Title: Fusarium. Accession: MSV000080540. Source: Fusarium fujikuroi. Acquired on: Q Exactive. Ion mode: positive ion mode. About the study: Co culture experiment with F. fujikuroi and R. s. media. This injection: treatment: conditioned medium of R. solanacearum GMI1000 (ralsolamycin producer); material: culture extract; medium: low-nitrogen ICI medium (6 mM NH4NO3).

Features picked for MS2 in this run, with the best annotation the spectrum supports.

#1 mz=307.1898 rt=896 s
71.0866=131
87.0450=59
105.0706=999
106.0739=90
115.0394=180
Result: Main product ions: 115.0394 C5H7O3+, 105.0706 C8H9+, 71.0866 C5H11+. C18H27O4+; most likely C18H26O4 as [M+H]+. No structure assigned.

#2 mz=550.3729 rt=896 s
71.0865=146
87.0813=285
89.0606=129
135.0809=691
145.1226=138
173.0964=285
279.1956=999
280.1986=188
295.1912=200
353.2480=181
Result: Assigned ions: 295.1912 C17H27O4+, 279.1956 C17H27O3+, 173.0964 C12H13O+, 135.0809 C9H11O+, 87.0813 C5H11O+, 71.0865 C5H11+. C31H52NO7+; most likely C31H48O7 as [M+NH4]+. No structure assigned. Class: Benzene and substituted derivatives.

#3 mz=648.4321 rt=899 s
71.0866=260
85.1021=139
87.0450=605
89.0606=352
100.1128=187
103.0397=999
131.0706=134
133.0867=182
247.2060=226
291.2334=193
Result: Composition C33H62NO11+; not identified further. Class: Phenol ethers.

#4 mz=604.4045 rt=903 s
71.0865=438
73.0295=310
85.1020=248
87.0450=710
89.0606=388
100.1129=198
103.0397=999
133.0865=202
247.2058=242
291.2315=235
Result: Composition C31H58NO10+; not identified further. Class: Phenol ethers.

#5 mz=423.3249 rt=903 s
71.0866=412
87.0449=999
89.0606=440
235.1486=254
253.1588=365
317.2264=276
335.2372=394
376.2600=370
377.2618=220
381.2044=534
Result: Composition C29H43O2+; not identified further. This ion alone may not settle the call.

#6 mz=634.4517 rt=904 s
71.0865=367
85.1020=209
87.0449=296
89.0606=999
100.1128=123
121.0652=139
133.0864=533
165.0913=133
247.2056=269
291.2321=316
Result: Peaks explained: 291.2321 C19H31O2+, 247.2056 C17H27O+, 133.0864 C6H13O3+, 89.0606 C4H9O2+, 87.0449 C4H7O2+, 71.0865 C5H11+. Composition C33H64NO10+; not identified further.

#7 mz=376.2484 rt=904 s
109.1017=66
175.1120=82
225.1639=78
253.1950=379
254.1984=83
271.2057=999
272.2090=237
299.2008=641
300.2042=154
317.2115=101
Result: Main product ions: 317.2115 C20H29O3+, 299.2008 C20H27O2+, 271.2057 C19H27O+, 253.1950 C19H25+, 225.1639 C17H21+, 175.1120 C12H15O+. C22H34NO4+; most likely C22H30O4 as [M+NH4]+. No structure assigned. Class: Prenol lipids.

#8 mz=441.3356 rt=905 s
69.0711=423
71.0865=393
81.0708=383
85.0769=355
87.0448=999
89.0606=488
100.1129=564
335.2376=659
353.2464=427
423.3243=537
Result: Peaks explained: 87.0448 C4H7O2+, 81.0708 C6H9+, 71.0865 C5H11+. Composition C29H45O3+; not identified further.

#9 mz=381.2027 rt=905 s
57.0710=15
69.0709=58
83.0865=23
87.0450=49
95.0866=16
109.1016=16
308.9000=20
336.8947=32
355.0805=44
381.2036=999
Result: Main product ions: 109.1016 C8H13+, 95.0866 C7H11+, 87.0450 C4H7O2+, 83.0865 C6H11+, 69.0709 C5H9+, 57.0710 C4H9+. C22H30NaO4+; most likely C22H30O4 as [M+Na]+. No structure assigned.
Chance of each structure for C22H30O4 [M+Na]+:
Canrenoic acid, CC12CCC(=O)C=C1C=CC1C2CCC2(C)C1CCC2(O)CCC(=O)O 0.12
delta(9)-Tetrahydrocannabinolic acid, CCCCCc1cc2c(c(O)c1C(=O)O)C1C=C(C)CCC1C(C)(C)O2 0.04
none of these 0.84

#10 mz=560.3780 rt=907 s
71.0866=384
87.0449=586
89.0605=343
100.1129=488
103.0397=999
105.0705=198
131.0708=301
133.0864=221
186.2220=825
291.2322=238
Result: Peaks explained: 186.2220 C12H28N+, 103.0397 C4H7O3+, 87.0449 C4H7O2+, 71.0866 C5H11+. Composition C29H54NO9+; not identified further.

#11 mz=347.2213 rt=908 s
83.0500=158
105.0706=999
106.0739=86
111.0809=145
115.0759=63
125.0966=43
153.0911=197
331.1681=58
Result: Fragment formulas: 153.0911 C9H13O2+, 105.0706 C8H9+. C21H31O4+; most likely C21H30O4 as [M+H]+. No structure assigned.

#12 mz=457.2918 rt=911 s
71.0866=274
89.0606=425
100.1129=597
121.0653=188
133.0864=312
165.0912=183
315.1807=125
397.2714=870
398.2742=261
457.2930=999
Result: Fragment formulas: 397.2714 C24H38NaO3+, 121.0653 C8H9O+, 71.0866 C5H11+. C26H42NaO5+; most likely C26H42O5 as [M+Na]+. No structure assigned.

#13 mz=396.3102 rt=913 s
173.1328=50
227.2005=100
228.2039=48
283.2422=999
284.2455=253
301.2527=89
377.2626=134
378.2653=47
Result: Fragment formulas: 301.2527 C21H33O+, 283.2422 C21H31+, 227.2005 C14H27O2+. C23H42NO4+; most likely C23H38O4 as [M+NH4]+. No structure assigned. Class: Steroids and steroid derivatives.

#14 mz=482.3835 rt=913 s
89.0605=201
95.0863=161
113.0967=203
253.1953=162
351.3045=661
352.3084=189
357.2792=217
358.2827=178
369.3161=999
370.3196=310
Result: Fragment formulas: 369.3161 C26H41O+, 351.3045 C26H39+, 113.0967 C7H13O+. C28H52NO5+; most likely C28H48O5 as [M+NH4]+. No structure assigned. Class: Steroids and steroid derivatives.

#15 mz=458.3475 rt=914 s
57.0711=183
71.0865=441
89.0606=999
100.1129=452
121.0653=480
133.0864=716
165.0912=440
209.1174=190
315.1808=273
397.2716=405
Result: Fragments: 315.1808 C16H27O6+, 209.1174 C12H17O3+, 165.0912 C10H13O2+, 121.0653 C8H9O+, 71.0865 C5H11+. Composition C25H48NO6+; not identified further.

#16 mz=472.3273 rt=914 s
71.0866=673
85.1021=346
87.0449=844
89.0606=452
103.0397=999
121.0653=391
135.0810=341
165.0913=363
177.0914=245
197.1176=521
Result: Main product ions: 197.1176 C11H17O3+, 103.0397 C4H7O3+, 87.0449 C4H7O2+, 71.0866 C5H11+. Composition C25H46NO7+; not identified further.

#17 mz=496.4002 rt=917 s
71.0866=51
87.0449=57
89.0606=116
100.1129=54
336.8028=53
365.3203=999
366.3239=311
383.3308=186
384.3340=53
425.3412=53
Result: C29H54NO5+; most likely C29H50O5 as [M+NH4]+. No structure assigned. Class: Steroids and steroid derivatives.

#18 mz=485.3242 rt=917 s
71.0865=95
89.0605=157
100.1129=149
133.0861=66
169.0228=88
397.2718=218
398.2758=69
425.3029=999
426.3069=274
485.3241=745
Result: Peaks explained: 425.3029 C26H42NaO3+, 397.2718 C24H38NaO3+, 71.0865 C5H11+. C28H46NaO5+; most likely C28H46O5 as [M+Na]+. No structure assigned.

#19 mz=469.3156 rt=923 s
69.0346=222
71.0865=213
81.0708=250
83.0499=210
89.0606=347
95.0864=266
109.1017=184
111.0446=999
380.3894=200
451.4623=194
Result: Composition C26H45O7+; not identified further.

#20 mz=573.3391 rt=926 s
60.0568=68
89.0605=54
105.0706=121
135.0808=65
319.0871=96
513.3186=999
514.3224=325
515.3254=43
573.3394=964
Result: Main product ions: 513.3186 C29H46NaO6+, 135.0808 C9H11O+, 105.0706 C8H9+. C31H50NaO8+; most likely C31H50O8 as [M+Na]+. No structure assigned. Class: Steroids and steroid derivatives.

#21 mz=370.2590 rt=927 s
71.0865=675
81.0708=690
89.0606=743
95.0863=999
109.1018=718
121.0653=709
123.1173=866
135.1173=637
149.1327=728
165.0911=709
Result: Main product ions: 123.1173 C9H15+, 95.0863 C7H11+. C20H36NO5+; most likely C20H32O5 as [M+NH4]+. No structure assigned.

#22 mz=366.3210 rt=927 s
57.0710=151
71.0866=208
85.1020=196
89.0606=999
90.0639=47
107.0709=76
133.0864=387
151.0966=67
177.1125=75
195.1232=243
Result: Assigned ions: 195.1232 C8H19O5+, 151.0966 C6H15O4+, 107.0709 C4H11O3+, 85.1020 C6H13+, 71.0866 C5H11+, 57.0710 C4H9+. C19H44NO5+; most likely C19H40O5 as [M+NH4]+. No structure assigned. Class: Organooxygen compounds.
Chance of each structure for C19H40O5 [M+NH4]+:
2-[2-[2-(2-undecoxyethoxy)ethoxy]ethoxy]ethanol, CCCCCCCCCCCOCCOCCOCCOCCO 0.50
2-[2-[2-[2-(9-methyldecoxy)ethoxy]ethoxy]ethoxy]ethanol, CC(C)CCCCCCCCOCCOCCOCCOCCO 0.04
none of these 0.46

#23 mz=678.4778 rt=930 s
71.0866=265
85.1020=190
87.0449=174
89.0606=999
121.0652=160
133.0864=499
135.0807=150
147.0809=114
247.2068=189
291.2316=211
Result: Assigned ions: 291.2316 C19H31O2+, 133.0864 C6H13O3+, 89.0606 C4H9O2+, 71.0866 C5H11+. Composition C35H68NO11+; not identified further.

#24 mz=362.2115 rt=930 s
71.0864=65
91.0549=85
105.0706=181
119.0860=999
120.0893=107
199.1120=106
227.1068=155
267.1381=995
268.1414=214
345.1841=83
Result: Fragments: 267.1381 C18H19O2+, 227.1068 C15H15O2+, 119.0860 C9H11+, 105.0706 C8H9+. C24H28NO2+; most likely C24H24O2 as [M+NH4]+. No structure assigned.

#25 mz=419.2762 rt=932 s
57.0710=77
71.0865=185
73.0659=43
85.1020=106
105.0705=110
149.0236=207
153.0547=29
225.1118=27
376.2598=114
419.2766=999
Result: C23H40NaO5+; most likely C23H40O5 as [M+Na]+. No structure assigned. This ion alone may not settle the call.

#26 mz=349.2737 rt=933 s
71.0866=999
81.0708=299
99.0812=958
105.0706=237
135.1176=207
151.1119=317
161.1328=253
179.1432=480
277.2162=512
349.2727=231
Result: Fragments: 277.2162 C18H29O2+, 179.1432 C12H19O+, 99.0812 C6H11O+, 71.0866 C5H11+. Composition C22H37O3+; not identified further.

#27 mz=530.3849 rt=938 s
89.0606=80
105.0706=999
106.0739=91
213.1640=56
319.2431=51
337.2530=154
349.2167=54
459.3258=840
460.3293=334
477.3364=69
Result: Main product ions: 477.3364 C32H45O3+, 459.3258 C32H43O2+, 337.2530 C24H33O+, 213.1640 C16H21+, 105.0706 C8H9+. C32H52NO5+; most likely C32H48O5 as [M+NH4]+. No structure assigned. Class: Steroids and steroid derivatives.
Chance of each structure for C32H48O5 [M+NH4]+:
Cc1ccc(COC(=O)CCC(C)C2CCC3C4C(O)CC5CC(O)CCC5(C)C4CC(O)C23C)cc1 0.17
CC(CCC(=O)OCCc1ccccc1)C1CCC2C3C(O)CC4CC(O)CCC4(C)C3CC(O)C12C (in silico) 0.09
none of these 0.74

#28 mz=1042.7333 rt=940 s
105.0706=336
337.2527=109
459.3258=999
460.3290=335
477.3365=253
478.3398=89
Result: C64H100NO10+; most likely C32H48O5 as [2M+NH4]+. No structure assigned. Class: Steroids and steroid derivatives. This ion alone may not settle the call.

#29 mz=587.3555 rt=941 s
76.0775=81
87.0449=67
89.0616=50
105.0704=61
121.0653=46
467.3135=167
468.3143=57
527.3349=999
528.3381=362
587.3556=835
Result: Fragment formulas: 527.3349 C30H48NaO6+, 467.3135 C28H44NaO4+, 87.0449 C4H7O2+. C32H52NaO8+; most likely C32H52O8 as [M+Na]+. No structure assigned. Class: Steroids and steroid derivatives.

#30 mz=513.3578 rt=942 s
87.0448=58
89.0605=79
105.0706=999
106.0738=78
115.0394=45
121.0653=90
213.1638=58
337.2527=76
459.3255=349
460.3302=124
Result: Main product ions: 459.3255 C32H43O2+, 105.0706 C8H9+. C32H49O5+; most likely C32H48O5 as [M+H]+. No structure assigned.
Chance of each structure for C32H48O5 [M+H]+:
CC(CCC(=O)OCCc1ccccc1)C1CCC2C3C(O)CC4CC(O)CCC4(C)C3CC(O)C12C (in silico) 0.07
Cc1ccc(COC(=O)CCC(C)C2CCC3C4C(O)CC5CC(O)CCC5(C)C4CC(O)C23C)cc1 0.04
none of these 0.89

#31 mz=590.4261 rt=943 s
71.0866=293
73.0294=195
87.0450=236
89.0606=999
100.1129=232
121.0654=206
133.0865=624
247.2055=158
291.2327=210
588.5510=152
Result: Assigned ions: 291.2327 C19H31O2+, 121.0654 C8H9O+, 87.0450 C4H7O2+, 71.0866 C5H11+. Composition C31H60NO9+; not identified further.

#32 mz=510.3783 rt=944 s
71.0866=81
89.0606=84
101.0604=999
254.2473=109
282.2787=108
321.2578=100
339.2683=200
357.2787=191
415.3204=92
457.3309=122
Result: C29H52NO6+; most likely C29H48O6 as [M+NH4]+. No structure assigned. Class: Steroids and steroid derivatives.

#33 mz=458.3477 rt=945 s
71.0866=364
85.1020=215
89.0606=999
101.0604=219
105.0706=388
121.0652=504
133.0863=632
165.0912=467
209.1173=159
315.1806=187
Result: Fragment formulas: 165.0912 C10H13O2+, 121.0652 C8H9O+. Composition C25H48NO6+; not identified further. Class: Benzene and substituted derivatives.

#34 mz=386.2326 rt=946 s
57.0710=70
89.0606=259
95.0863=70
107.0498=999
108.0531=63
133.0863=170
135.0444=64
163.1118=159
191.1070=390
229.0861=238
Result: Main product ions: 229.0861 C14H13O3+, 191.1070 C12H15O2+, 163.1118 C11H15O+, 107.0498 C7H7O+. C23H32NO4+; most likely C23H28O4 as [M+NH4]+. No structure assigned. Class: Benzene and substituted derivatives.
Chance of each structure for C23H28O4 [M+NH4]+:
CC(C)(C)c1cc(C=O)cc(Cc2cc(C=O)cc(C(C)(C)C)c2O)c1O 0.10
CC(C)(C)c1cc(Cc2cc(C=O)c(O)c(C(C)(C)C)c2)cc(C=O)c1O 0.05
none of these 0.85

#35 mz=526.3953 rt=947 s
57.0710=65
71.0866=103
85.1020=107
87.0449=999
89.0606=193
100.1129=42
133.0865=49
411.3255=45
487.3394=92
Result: Peaks explained: 133.0865 C6H13O3+, 89.0606 C4H9O2+, 87.0449 C4H7O2+, 85.1020 C6H13+, 71.0866 C5H11+, 57.0710 C4H9+. C26H56NO9+; most likely C26H52O9 as [M+NH4]+. No structure assigned.
Chance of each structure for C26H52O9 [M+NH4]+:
CCCCCCCCCCOCCOCCOCCOCCOCCOCCOCCOC(C)=O 0.50
none of these 0.50

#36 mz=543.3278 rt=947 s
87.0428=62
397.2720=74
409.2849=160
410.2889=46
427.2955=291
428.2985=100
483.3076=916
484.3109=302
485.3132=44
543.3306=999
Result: Unassigned.

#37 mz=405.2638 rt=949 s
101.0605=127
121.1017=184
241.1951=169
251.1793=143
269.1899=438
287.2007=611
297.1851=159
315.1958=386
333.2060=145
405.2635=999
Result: Assigned ions: 315.1958 C20H27O3+, 287.2007 C19H27O2+, 269.1899 C19H25O+. C24H37O5+; most likely C24H36O5 as [M+H]+. No structure assigned.

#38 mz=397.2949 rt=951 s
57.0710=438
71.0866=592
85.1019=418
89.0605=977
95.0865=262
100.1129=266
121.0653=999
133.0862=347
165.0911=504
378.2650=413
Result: Peaks explained: 165.0911 C10H13O2+, 121.0653 C8H9O+, 95.0865 C7H11+, 85.1019 C6H13+, 71.0866 C5H11+, 57.0710 C4H9+. C23H41O5+; most likely C23H40O5 as [M+H]+. No structure assigned.
Chance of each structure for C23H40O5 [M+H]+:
nonoxynol 4, CCCCCCCCCc1ccc(OCCOCCOCCOCCO)cc1 0.47
CCCCCCC(C)(C)c1ccc(OCCOCCOCCOCCO)cc1 0.05
none of these 0.48
